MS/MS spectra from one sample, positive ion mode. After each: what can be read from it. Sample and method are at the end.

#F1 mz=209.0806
99.0463	33
107.0860	24	C8H11+ (loss of C3H2O4)
110.0408	24
131.0480	33	C9H7O+ (loss of C2H6O3)
133.1013	70
137.0959	28	C9H13O+ (loss of C2O3)
139.1164	28
145.0307	57
148.0465	39
149.0621	122
151.0409	30
153.0558	45
157.0996	25
164.0862	27
167.0710	25	C9H11O3+ (loss of C2H2O)
177.0545	307	C10H9O3+ (loss of CH4O)
178.0280	28
181.0903	29
191.0708	142	C11H11O3+ (loss of H2O)
193.0405	31
194.0668	29
209.0808	999	C11H13O4+ precursor
-> Composition C11H13O4+; not identified further. Retention 2.9 min.
Chance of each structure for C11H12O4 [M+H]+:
  Methyl ferulate, COC(=O)C=Cc1ccc(O)c(OC)c1: 34%
  other: 66%

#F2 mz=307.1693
107.0490	418	C7H7O+
108.0527	79
121.0638	38	C8H9O+ (loss of C13H14O)
131.0487	543	C9H7O+ (loss of C12H16O)
133.0607	168
134.0670	66
157.0677	36
159.0531	41
159.0790	97
171.0785	87
173.0930	135
177.0979	37
179.1133	36
183.0795	39	C13H11O+ (loss of C8H12O)
187.1111	170	C13H15O+ (loss of C8H8O)
189.1261	130
213.1279	129	C15H17O+ (loss of C6H6O)
289.1854	45
291.1951	38
305.1623	36
305.2094	46
307.1683	999	C21H23O2+ precursor
-> Composition C21H23O2+; not identified further. May be an in-source fragment. Retention 3.5 min.

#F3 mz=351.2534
81.0696	130	C6H9+
95.0857	211	C7H11+
99.0800	154	C6H11O+
107.0837	202
119.0840	106
121.1044	296
135.1170	314	C10H15+
145.1007	190	C11H13+
173.1372	139
179.1428	386	C12H19O+ (loss of C9H16O3)
200.1130	103
223.0865	103
243.1983	181
261.2202	999	C18H29O+ (loss of C3H6O3)
262.2251	124
275.1546	115
277.2110	278
278.2197	190
279.2365	115
295.2227	145
349.2137	160
351.2518	890	C21H35O4+ precursor
-> Composition C21H35O4+; not identified further. Retention 5.4 min.
Chance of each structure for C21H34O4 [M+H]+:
  Tetrahydrocorticosterone, CC12CC(O)C3C(CCC4CC(O)CCC43C)C1CCC2C(=O)CO: 10%
  Pregnanetriolone, CC(O)C1(O)CCC2C3CCC4CC(O)CCC4(C)C3C(=O)CC21C: 7%
  other: 83%

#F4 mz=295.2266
79.0536	52
83.0842	41
93.0689	154	C7H9+
95.0815	62
99.0806	164	C6H11O+ (loss of C12H20O2)
107.0857	72	C8H11+ (loss of C10H20O3)
121.0984	48
135.1193	227
137.0974	67
149.1326	80	C11H17+ (loss of C7H14O3)
151.1128	116
161.1315	97	C12H17+ (loss of C6H14O3)
175.1453	55
177.1249	42
179.1431	625	C12H19O+ (loss of C6H12O2)
180.1464	159
195.1355	47
235.1684	74	C15H23O2+ (loss of C3H8O)
241.1904	53
277.2161	999	C18H29O2+ (loss of H2O)
278.2184	162
295.2288	116	C18H31O3+ precursor
-> [M+H]+ of FA 18:3;O, C18H30O3; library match, given at the level the spectrum supports. (fatty acid). Retention 5.9 min.

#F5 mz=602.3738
89.0590	57	C4H9O2+
133.0853	80	C6H13O3+
197.1201	51
197.1345	48
215.1273	944	C11H19O4+
216.1294	101
255.1369	53	C17H19O2+
259.1570	144	C16H21NO2+•
267.1685	60
293.1590	50	C13H25O7+
303.1839	133
347.2035	50
391.2087	53
523.3086	82
567.3381	152	C27H51O12+ (loss of H2O + NH3)
570.3395	55
585.3129	82
585.3512	246
586.3538	83
599.2572	57
599.3018	69
602.3770	999	C27H56NO13+ precursor
-> Ion C27H56NO13+, likely [M+NH4]+ of C27H52O13; structure open. Retention 3.7 min.
Chance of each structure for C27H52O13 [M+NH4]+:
  O=C(O)CCCCCCCC(=O)OCCOCCOCCOCCOCCOCCOCCOCCOCCO (in silico): 19%
  other: 81%

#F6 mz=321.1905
89.0561	49
97.1018	54	C7H13+
125.0594	41	C7H9O2+ (loss of C8H20O5)
125.0989	57
151.0984	44
189.1125	66	C9H17O4+ (loss of C6H12O3)
197.1194	104
207.1200	35
215.1280	999	C11H19O4+ (loss of C4H10O3)
216.1292	67
303.1796	455	C15H27O6+ (loss of H2O)
304.1766	66
-> Ion C15H29O7+, likely [M+H]+ of C15H28O7; structure open. Retention 3.3 min.
Chance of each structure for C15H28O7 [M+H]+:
  O=C(O)CCCCCCCC(=O)OCCOCCOCCO (in silico): 20%
  O=C(CCCCCCCC(=O)OCCOCCO)OCCO (in silico): 3%
  other: 77%

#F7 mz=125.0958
83.0848	56	C6H11+ (loss of C2H2O)
84.9584	40
97.1013	129	C7H13+ (loss of CO)
105.0708	46
107.0847	139	C8H11+ (loss of H2O)
125.0953	999	C8H13O+ precursor
-> Composition C8H13O+; not identified further. Retention 2.5 min.

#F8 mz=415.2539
87.0442	42	C4H7O2+
89.0591	875	C4H9O2+
107.0712	46
131.0675	41
133.0863	999	C6H13O3+
134.0907	41
177.1121	544	C8H17O4+
178.1153	54
216.1257	40
221.1384	253	C10H21O5+ (loss of C8H18O5)
239.1518	32
265.1680	46
283.1766	47
327.2002	78	C14H31O8+ (loss of C4H8O2)
371.2265	96	C16H35O9+ (loss of C2H4O)
415.2545	998	C18H39O10+ precursor
-> Composition C18H39O10+; not identified further. Likely class: Organooxygen compounds. Retention 2.4 min.

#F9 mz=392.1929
160.0611	77
167.0676	43
172.0638	46
173.0643	39
188.0634	34
189.0629	40
260.1508	999	C13H18N5O+ (loss of C5H8O4)
261.1552	124
392.1938	435	C18H26N5O5+ precursor
-> Ion C18H26N5O5+, likely [M+H]+ of C18H25N5O5; structure open. Likely class: Purine nucleosides. Retention 2.8 min.
Chance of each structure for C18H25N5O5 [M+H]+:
  CCCCCC(O)c1cnc2c3ncn(C4OC(CO)C(O)C4O)c3ncn12 (in silico): 19%
  CCCCCC(O)C#Cc1nc(N)c2ncn(C3OC(CO)C(O)C3O)c2n1: 12%
  other: 69%

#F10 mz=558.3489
85.0611	46
89.0594	69	C4H9O2+
133.0867	61	C6H13O3+
143.1086	84
163.0466	42
177.1128	85	C8H17O4+
197.1201	98
215.1272	999	C11H19O4+
216.1311	172
259.1525	133
303.1806	163	C15H27O6+
304.1893	69
347.2086	116
371.2267	49	C16H35O9+ (loss of C9H17NO3)
391.2278	78
523.3121	382	C25H47O11+ (loss of H2O + NH3)
524.3455	43
541.3252	274
542.3140	81
555.2796	57
556.2515	81
558.3462	622	C25H52NO12+ precursor
-> Ion C25H52NO12+, likely [M+NH4]+ of C25H48O12; structure open. Retention 3.7 min.
Chance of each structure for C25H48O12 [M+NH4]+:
  O=C(O)CCCCCCCC(=O)OCCOCCOCCOCCOCCOCCOCCOCCO (in silico): 15%
  O=C(CCCCCCCC(=O)OCCOCCOCCOCCO)OCCOCCOCCOCCO (in silico): 6%
  other: 79%

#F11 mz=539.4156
80.0540	69
85.0991	160
87.0416	69
89.0592	999	C4H9O2+
99.1179	57
133.0850	925	C6H13O3+
155.1029	49
169.1954	49	C12H25+
177.1120	790	C8H17O4+
178.1172	73
188.1019	56
213.2198	107
221.1375	292	C10H21O5+
257.2474	245	C16H33O2+
265.1650	56	C12H25O6+
283.1790	57
301.2739	129	C18H37O3+
327.1987	68
333.1934	52
371.2290	274
439.2491	48
539.4158	754	C28H59O9+ precursor
-> Ion C28H59O9+, likely [M+H]+ of C28H58O9; structure open. Likely class: Organooxygen compounds. Retention 6.4 min.
Chance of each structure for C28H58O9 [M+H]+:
  Octaethylene glycol monododecyl ether, CCCCCCCCCCCCOCCOCCOCCOCCOCCOCCOCCOCCO: 50%
  other: 50%

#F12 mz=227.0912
85.0309	53
99.0478	62
109.0633	52
110.9738	46
125.0011	47
140.0446	219
142.0283	52
151.0767	96
155.0702	524	C8H11O3+ (loss of C3H4O2)
159.0330	49
173.0783	65
174.0578	44
181.0496	588	C9H9O4+ (loss of C2H6O)
181.0889	44
181.1228	58
193.1196	41
207.1372	52
209.0821	290
211.1304	55
215.0744	43
225.1040	47
227.0923	999	C11H15O5+ precursor
-> Ion C11H15O5+, likely [M+H]+ of C11H14O5; structure open. Likely class: Organooxygen compounds. Retention 2.1 min.
Chance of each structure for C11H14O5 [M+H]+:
  COc1cc(C(=O)CCO)cc(OC)c1O: 32%
  3-hydroxy-1-(2-hydroxy-4,5-dimethoxyphenyl)propan-1-one, COc1cc(O)c(C(=O)CCO)cc1OC: 15%
  3-hydroxy-1-(3-hydroxy-4,5-dimethoxyphenyl)propan-1-one, COc1cc(C(=O)CCO)cc(O)c1OC: 6%
  3-hydroxy-1-(2-hydroxy-4,6-dimethoxyphenyl)propan-1-one, COc1cc(O)c(C(=O)CCO)c(OC)c1: 3%
  other: 44%

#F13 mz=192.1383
100.0712	19
105.0704	15	C8H9+ (loss of C4H9NO)
119.0485	259	C8H7O+ (loss of C4H11N)
119.0866	15
120.0518	36
121.0377	21
131.0885	21
132.0891	18
135.0434	17
161.0568	21
167.9730	14
175.1536	33
183.0168	19
185.0272	17
192.1374	999	C12H18NO+ precursor
-> Composition C12H18NO+; not identified further. Likely class: Benzene and substituted derivatives. Retention 4.1 min.
